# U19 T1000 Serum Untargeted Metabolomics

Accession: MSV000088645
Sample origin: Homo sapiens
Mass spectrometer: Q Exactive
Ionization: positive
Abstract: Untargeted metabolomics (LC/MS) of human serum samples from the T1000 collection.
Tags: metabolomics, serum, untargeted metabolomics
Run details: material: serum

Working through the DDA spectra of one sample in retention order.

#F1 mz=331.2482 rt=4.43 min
81.0702[32] C6H9+
85.1014[35] C6H13+
95.0856[43] C7H11+
113.0963[40] C7H13O+
121.1015[47] C9H13+
139.1121[41] C9H15O+
165.1278[27] C11H17O+
185.1179[24]
277.2165[69] C18H29O2+
295.2271[100] C18H31O3+
Assignment: Level 3: related to FA 18:1;O2, with +O (+15.9949 Da). Ion C18H35O5+, neutral C18H34O5. The scaffold is a hypothesis.

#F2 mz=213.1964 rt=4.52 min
72.0811[80] C4H10N+
73.0399[76] C2H5N2O+
96.0808[37] C6H10N+
98.0965[35] C6H12N+
100.1122[100] C6H14N+
126.1279[50] C8H16N+
141.1388[58] C8H17N2+
167.1542[51] C10H19N2+
169.1703[42] C10H21N2+
213.1963[49] precursor
Assignment: Ion C12H25N2O+, likely [M+H]+ of C12H24N2O; structure open.
Ranked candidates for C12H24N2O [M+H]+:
C=CCCCCCCCCCNC(N)=O (in silico), p=12%
something else, p=88%

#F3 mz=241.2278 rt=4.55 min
61.0403[11]
69.0704[23] C5H9+
73.0400[67] C2H5N2O+
83.0859[17] C6H11+
97.1015[15] C7H13+
100.1124[28] C6H14N+
159.9697[16]
198.2221[32] C13H28N+
226.0818[19]
241.2275[100] precursor
Assignment: The ion is C14H29N2O+.

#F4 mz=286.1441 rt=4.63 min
69.0702[3] C5H9+
112.0759[7] C6H10NO+ (piece *C(=O)N1CCCCC1)
115.0544[3] C9H7+
135.0444[17] C8H7O2+
143.0495[5] C10H7O+
171.0444[5] C11H7O2+
173.0600[4] C11H9O2+ (piece *C=CC=Cc1ccc2c(c1)OCO2)
201.0552[100] C12H9O3+ (piece *C(=O)C=CC=Cc1ccc2c(c1)OCO2)
202.0585[13]
286.1441[77] precursor
Assignment: Level 2: Piperine | C17H19NO3 | [M+H]+ | O=C(C=CC=Cc1ccc2c(c1)OCO2)N1CCCCC1. (Alkaloids and derivatives)

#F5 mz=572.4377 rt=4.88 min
55.0548[11] C4H7+
57.0704[21] C4H9+
59.0497[100] C3H7O+
87.0441[13] C4H7O2+
87.0805[18] C5H11O+
89.0598[74] C4H9O2+
101.0962[16] C6H13O+
103.0755[36] C5H11O2+
145.1225[21] C8H17O2+
159.1382[44] C9H19O2+
Assignment: Ion C28H62NO10+, likely [M+NH4]+ of C28H58O10; structure open. Class: Organooxygen compounds.

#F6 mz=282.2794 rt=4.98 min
60.0449[29] C2H6NO+
69.0702[32] C5H9+
71.0858[15] C5H11+
83.0857[42] C6H11+
91.8914[16]
97.1013[29] C7H13+
111.1169[16] C8H15+
224.0201[31]
240.2685[29] C16H34N+
282.2792[100] precursor
Assignment: The ion is C18H36NO+.
Ranked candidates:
N-[(E)-hexadec-2-enyl]acetamide, CCCCCCCCCCCCCC=CCNC(C)=O as [M+H]+, p=39%
N-[(2S,3R)-3-hydroxyhexadecan-2-yl]acetamide, CCCCCCCCCCCCCC(O)C(C)NC(C)=O as [M+H-H2O]+, p=7%
something else, p=54%

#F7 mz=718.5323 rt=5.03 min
55.0547[13] C4H7+
57.0704[21] C4H9+
59.0496[100] C3H7O+
87.0805[13] C5H11O+
89.0598[49] C4H9O2+
101.0962[18] C6H13O+
103.0755[28] C5H11O2+
133.0860[12] C6H13O3+
145.1226[12] C8H17O2+
159.1380[44] C9H19O2+
Assignment: Ion C35H76NO13+, likely [M+NH4]+ of C35H72O13; structure open. Class: Organooxygen compounds.

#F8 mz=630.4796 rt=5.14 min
55.0547[7] C4H7+
57.0704[11] C4H9+
59.0496[100] C3H7O+
89.0598[21] C4H9O2+
101.0963[12] C6H13O+
103.0756[20] C5H11O2+
115.1120[12] C7H15O+
145.1225[6] C8H17O2+
159.1383[27] C9H19O2+
173.1540[9] C10H21O2+
Assignment: Ion C31H68NO11+, likely [M+NH4]+ of C31H64O11; structure open. Class: Organooxygen compounds.

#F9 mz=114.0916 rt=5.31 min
55.0548[11] C4H7+
58.0656[14] C3H8N+
69.0451[6]
70.0655[18] C4H8N+
71.0294[26]
72.0811[100] C4H10N+
74.0968[19]
86.0601[5] C4H8NO+
96.0809[18] C6H10N+
114.0916[43] precursor
Assignment: The ion is C6H12NO+.

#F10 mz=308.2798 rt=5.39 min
57.0704[22] C4H9+
71.0859[25] C5H11+
80.9481[8]
85.1013[20] C6H13+
89.0598[100]
90.9767[23]
133.0863[14]
151.0967[95] C6H15O4+
268.3008[8]
291.2529[8] C16H35O4+
Assignment: Ion C16H38NO4+, likely [M+NH4]+ of C16H34O4; structure open. Class: Organooxygen compounds.
Ranked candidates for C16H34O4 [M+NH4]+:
2-[2-(2-decoxyethoxy)ethoxy]ethanol, CCCCCCCCCCOCCOCCOCCO, p=49%
2-[2-[2-(8-methylnonoxy)ethoxy]ethoxy]ethanol, CC(C)CCCCCCCOCCOCCOCCO, p=14%
2-[2-[2-(3-methylnonoxy)ethoxy]ethoxy]ethanol, CCCCCCC(C)CCOCCOCCOCCO, p=6%
2-[2-[2-(7-methylnonoxy)ethoxy]ethoxy]ethanol, CCC(C)CCCCCCOCCOCCOCCO, p=4%
something else, p=27%

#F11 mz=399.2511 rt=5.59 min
55.0548[31] C4H7+
57.0704[72] C4H9+ (piece *CCCC)
59.0497[7] C3H7O+
83.0857[34] C6H11+
98.9843[15] H4O4P+
101.0963[34] C6H13O+ (piece *CCOCCCC)
143.0108[15] C2H8O5P+
199.0735[100] C6H16O5P+
200.0769[7]
299.1618[34] C12H28O6P+ (piece *OP(=O)(OCCOCCCC)OCCOCCCC)
Assignment: Best structure, with high confidence: Tri(butoxyethyl)phosphate, CCCCOCCOP(=O)(OCCOCCCC)OCCOCCCC (C18H39O7P, [M+H]+). Class: Organic phosphoric acids and derivatives.
Ranked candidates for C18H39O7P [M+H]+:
Tri(butoxyethyl)phosphate, CCCCOCCOP(=O)(OCCOCCCC)OCCOCCCC, p=97%
something else, p=3%

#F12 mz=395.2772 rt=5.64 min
80.9480[5]
82.9453[4]
89.0599[5]
91.8921[4]
119.0857[38] C9H11+
200.9037[3]
292.7064[4]
335.3462[4]
387.3418[4]
395.2770[100] precursor
Assignment: Ion C21H40NaO5+, likely [M+Na]+ of C21H40O5; structure open. Another ion of the same compound would help confirm this.
